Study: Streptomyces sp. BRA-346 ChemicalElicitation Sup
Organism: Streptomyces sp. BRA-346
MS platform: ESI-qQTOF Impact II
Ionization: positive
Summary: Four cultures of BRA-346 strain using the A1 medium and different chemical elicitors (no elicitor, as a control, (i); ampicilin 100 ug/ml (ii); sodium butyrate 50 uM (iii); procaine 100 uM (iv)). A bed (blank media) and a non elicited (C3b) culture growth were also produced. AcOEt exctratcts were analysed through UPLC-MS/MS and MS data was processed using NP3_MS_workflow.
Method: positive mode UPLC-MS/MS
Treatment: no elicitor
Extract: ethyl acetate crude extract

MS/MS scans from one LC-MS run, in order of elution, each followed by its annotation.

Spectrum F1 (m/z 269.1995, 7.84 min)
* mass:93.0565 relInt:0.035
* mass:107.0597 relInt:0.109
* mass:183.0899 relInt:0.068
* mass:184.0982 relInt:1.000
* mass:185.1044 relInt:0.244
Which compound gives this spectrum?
C18H24N2, seen as [M+H]+; assigned to 6PPD, CC(C)CC(C)Nc1ccc(Nc2ccccc2)cc1. Class: Organonitrogen compounds. (p = 0.96).
Possible structures for C18H24N2 [M+H]+ (probability): 6PPD, CC(C)CC(C)Nc1ccc(Nc2ccccc2)cc1: 96%; none of these: 4%
Fragment ions: 184.0982 C12H12N2+•; 183.0899 C12H11N2+ (loss of C6H14); 107.0597 C6H7N2+

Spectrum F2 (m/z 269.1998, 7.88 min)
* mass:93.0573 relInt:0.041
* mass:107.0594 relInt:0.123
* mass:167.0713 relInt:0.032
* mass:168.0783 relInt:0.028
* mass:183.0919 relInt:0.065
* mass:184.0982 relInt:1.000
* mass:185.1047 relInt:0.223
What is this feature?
C18H24N2, seen as [M+H]+; assigned to 6PPD, CC(C)CC(C)Nc1ccc(Nc2ccccc2)cc1. Class: Organonitrogen compounds. (p = 0.96).
Possible structures for C18H24N2 [M+H]+ (probability): 6PPD, CC(C)CC(C)Nc1ccc(Nc2ccccc2)cc1: 96%; none of these: 4%
Fragment ions: 184.0982 C12H12N2+•; 107.0594 C6H7N2+

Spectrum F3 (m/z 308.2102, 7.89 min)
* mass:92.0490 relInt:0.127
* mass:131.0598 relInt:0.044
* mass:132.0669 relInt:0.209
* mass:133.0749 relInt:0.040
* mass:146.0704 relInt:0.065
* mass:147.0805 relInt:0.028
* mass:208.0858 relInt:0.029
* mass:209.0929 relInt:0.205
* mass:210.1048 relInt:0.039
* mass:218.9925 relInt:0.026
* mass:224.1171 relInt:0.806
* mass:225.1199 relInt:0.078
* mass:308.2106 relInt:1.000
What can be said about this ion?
Best ion formula, uncertain: C20H26N3+. (p = 0.69).
Fragment ions: 308.2106 C20H26N3+ (precursor); 224.1171 C14H14N3+ (loss of C6H12); 209.0929 C13H11N3+•; 146.0704 C8H8N3+; 133.0749 C8H9N2+; 132.0669 C8H8N2+•; 131.0598 C8H7N2+; 92.0490 C6H6N+

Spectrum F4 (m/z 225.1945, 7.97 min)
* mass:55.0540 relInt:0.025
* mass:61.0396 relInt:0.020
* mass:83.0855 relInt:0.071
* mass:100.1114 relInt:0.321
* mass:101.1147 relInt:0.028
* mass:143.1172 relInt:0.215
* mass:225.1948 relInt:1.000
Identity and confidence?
C13H24N2O, seen as [M+H]+; assigned to Dicyclohexylurea, O=C(NC1CCCCC1)NC1CCCCC1. Class: Organic carbonic acids and derivatives. (p = 0.98).
Possible structures for C13H24N2O [M+H]+ (probability): Dicyclohexylurea, O=C(NC1CCCCC1)NC1CCCCC1: 98%; none of these: 2%
Fragment ions: 225.1948 C13H25N2O+ (precursor); 143.1172 C7H15N2O+ (loss of C6H10); 100.1114 C6H14N+; 83.0855 C6H11+; 55.0540 C4H7+

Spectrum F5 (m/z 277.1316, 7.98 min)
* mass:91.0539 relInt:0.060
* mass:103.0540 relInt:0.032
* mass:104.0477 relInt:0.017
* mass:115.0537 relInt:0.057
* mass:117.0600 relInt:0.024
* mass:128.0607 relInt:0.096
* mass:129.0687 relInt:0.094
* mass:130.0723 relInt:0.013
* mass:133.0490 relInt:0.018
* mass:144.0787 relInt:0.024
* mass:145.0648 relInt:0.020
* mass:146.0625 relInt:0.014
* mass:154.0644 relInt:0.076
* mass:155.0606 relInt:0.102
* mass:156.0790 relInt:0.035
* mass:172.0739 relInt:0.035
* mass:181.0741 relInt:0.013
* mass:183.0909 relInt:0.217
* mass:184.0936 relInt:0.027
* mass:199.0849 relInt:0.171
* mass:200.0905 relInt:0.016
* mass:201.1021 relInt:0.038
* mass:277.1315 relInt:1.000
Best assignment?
Ion formula C18H17N2O+; adduct and structure open. (p = 0.99).
Fragment ions: 277.1315 C18H17N2O+ (precursor); 201.1021 C12H13N2O+ (loss of C6H4); 199.0849 C12H11N2O+ (loss of C6H6); 183.0909 C12H11N2+ (loss of C6H6O); 181.0741 C12H9N2+ (loss of C6H8O); 172.0739 C11H10NO+; 155.0606 C10H7N2+; 154.0644 C11H8N+; 145.0648 C10H9O+; 129.0687 C10H9+; 128.0607 C10H8+•; 115.0537 C9H7+; 103.0540 C8H7+; 91.0539 C7H7+
